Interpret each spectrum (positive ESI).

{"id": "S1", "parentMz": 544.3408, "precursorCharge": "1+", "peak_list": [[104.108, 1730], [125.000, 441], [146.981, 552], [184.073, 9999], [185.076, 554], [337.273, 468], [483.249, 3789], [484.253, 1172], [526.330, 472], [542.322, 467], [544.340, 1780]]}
Ion formula C28H51NO7P+; adduct and structure open. Class: Glycerophospholipids. tR 6.3 min.
Fragment ions: 104.108 = C5H14NO+; 125.000 = C2H6O4P+; 337.273 = C21H37O3+; 526.330 = C28H49NO6P+ (loss of H2O); 544.340 = C28H51NO7P+ precursor

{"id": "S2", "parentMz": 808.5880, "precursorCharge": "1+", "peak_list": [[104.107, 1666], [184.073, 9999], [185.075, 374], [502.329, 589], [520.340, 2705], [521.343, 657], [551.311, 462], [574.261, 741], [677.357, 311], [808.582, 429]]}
[M+H]+ of PC 38:5, C46H82NO8P (rule-based lipid annotation). tR 6.3 min.
Fragment ions: 104.107 = C5H14NO+; 502.329 = C26H49NO6P+; 520.340 = C26H51NO7P+; 551.311 = C30H48O7P+; 808.582 = C46H83NO8P+ precursor

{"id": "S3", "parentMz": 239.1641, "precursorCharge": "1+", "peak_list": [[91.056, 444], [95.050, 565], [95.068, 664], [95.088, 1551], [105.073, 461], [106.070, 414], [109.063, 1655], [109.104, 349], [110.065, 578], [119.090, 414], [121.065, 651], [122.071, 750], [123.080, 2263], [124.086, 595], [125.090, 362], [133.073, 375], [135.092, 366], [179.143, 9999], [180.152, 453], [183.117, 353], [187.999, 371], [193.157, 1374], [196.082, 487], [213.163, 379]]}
Likely formula C14H22O3 ([M+H]+, ion C14H23O3+). tR 6.4 min.
Fragment ions: 95.050 = C6H7O+; 109.063 = C7H9O+; 121.065 = C8H9O+; 123.080 = C8H11O+; 179.143 = C12H19O+ (loss of C2H4O2); 193.157 = C13H21O+ (loss of CH2O2)
Structure candidates for C14H22O3 [M+H]+, most likely first: 3,4-Dimethyl-5-pentyl-2-furanpropanoic acid, CCCCCc1oc(CCC(=O)O)c(C)c1C, p=0.25; not listed, p=0.75

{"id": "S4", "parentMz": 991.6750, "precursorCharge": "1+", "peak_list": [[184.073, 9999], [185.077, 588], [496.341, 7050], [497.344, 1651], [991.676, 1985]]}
Ion formula C48H101N2O14P2+; adduct and structure open. Class: Glycerophospholipids. tR 6.4 min.

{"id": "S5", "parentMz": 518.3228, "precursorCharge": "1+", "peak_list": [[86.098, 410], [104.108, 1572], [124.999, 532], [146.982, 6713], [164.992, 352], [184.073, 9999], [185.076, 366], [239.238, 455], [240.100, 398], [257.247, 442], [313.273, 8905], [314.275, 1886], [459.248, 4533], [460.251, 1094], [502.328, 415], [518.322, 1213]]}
Ion formula C24H50NNaO7P+; adduct and structure open. tR 6.4 min.
Fragment ions: 86.098 = C5H12N+; 104.108 = C5H14NO+; 146.982 = C2H5NaO4P+; 239.238 = C16H31O+; 257.247 = C16H33O2+; 313.273 = C19H37O3+; 459.248 = C21H41NaO7P+ (loss of C3H9N); 518.322 = C24H50NNaO7P+ precursor

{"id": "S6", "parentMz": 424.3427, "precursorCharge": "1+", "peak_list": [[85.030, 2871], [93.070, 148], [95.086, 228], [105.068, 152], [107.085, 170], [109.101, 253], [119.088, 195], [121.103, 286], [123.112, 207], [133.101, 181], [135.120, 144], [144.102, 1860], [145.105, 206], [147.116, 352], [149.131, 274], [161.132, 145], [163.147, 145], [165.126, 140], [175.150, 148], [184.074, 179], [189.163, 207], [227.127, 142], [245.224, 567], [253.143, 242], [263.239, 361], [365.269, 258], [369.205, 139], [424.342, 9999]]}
Lipid CAR 18:2 (C25H46NO4, [M]+); chains and positions are not fixed. tR 6.5 min.
Fragment ions: 85.030 = C4H5O2+; 93.070 = C7H9+; 95.086 = C7H11+; 105.068 = C8H9+; 107.085 = C8H11+; 109.101 = C8H13+; 133.101 = C10H13+; 144.102 = C7H14NO2+; 147.116 = C11H15+; 149.131 = C11H17+; 161.132 = C12H17+; 163.147 = C12H19+; 165.126 = C11H17O+; 189.163 = C14H21+; 227.127 = C12H19O4+; 245.224 = C18H29+; 253.143 = C14H21O4+; 365.269 = C22H37O4+ (loss of C3H9N); 424.342 = C25H46NO4+ precursor

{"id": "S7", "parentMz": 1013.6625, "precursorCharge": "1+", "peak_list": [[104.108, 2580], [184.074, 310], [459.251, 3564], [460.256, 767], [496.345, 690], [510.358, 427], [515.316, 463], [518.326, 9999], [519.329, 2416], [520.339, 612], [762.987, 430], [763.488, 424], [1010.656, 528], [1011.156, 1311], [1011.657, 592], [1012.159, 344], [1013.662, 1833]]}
Ion formula C48H100N2NaO14P2+; adduct and structure open. Class: Glycerophospholipids. tR 6.5 min.

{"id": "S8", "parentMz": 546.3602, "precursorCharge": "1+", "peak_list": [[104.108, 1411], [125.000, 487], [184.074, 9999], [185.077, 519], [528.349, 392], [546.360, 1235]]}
Ion formula C28H53NO7P+; adduct and structure open. Class: Glycerophospholipids. tR 6.6 min.
Fragment ions: 104.108 = C5H14NO+; 125.000 = C2H6O4P+

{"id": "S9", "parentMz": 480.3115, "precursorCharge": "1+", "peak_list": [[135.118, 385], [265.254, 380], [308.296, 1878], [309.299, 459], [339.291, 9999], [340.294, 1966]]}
C23H46NO7P, seen as [M+H]+: LPE 18:1. Compound class: lysophosphatidylethanolamine. tR 6.6 min.
Fragment ions: 265.254 = C18H33O+; 308.296 = C20H38NO+; 339.291 = C21H39O3+

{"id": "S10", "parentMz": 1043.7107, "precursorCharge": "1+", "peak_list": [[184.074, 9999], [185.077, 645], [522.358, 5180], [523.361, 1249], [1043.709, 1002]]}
Ion formula C52H105N2O14P2+; adduct and structure open. Class: Glycerophospholipids. tR 6.6 min.

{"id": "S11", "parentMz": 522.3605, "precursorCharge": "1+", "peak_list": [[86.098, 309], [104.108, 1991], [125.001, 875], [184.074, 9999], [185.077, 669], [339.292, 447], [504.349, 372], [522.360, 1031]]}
Ion formula C26H53NO7P+; adduct and structure open. tR 6.7 min.
Fragment ions: 104.108 = C5H14NO+; 125.001 = C2H6O4P+

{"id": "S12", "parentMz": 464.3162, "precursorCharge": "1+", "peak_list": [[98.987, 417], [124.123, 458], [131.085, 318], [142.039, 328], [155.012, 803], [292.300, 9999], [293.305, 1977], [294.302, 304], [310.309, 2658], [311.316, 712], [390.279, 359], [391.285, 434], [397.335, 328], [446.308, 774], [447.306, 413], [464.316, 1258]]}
Likely formula C23H46NO6P ([M+H]+, ion C23H47NO6P+). Class: Glycerophospholipids. tR 6.8 min.
Fragment ions: 292.300 = C20H38N+; 310.309 = C20H40NO+; 464.316 = C23H47NO6P+ precursor
Structure candidates for C23H46NO6P [M+H]+, most likely first: CCCCCC=CCC=CCCCCCCCCNCCOP(=O)(O)OCC(O)CO (in silico), p=0.14; not listed, p=0.86

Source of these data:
Organism: Mus musculus
Mass spectrometer: impact
Study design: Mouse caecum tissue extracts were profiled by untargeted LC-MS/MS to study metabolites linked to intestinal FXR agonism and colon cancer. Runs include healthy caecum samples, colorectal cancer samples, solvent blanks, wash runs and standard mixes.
Run details: extract: methanol-water (1:1); material: caecum tissue; method: C18 RP-UHPLC, Bruker Maxis Impact, positive ESI; health: colorectal cancer
Project: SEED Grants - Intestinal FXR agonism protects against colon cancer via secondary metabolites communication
Tags: SEED Grants, Mouse, GNPS, Metabolomics
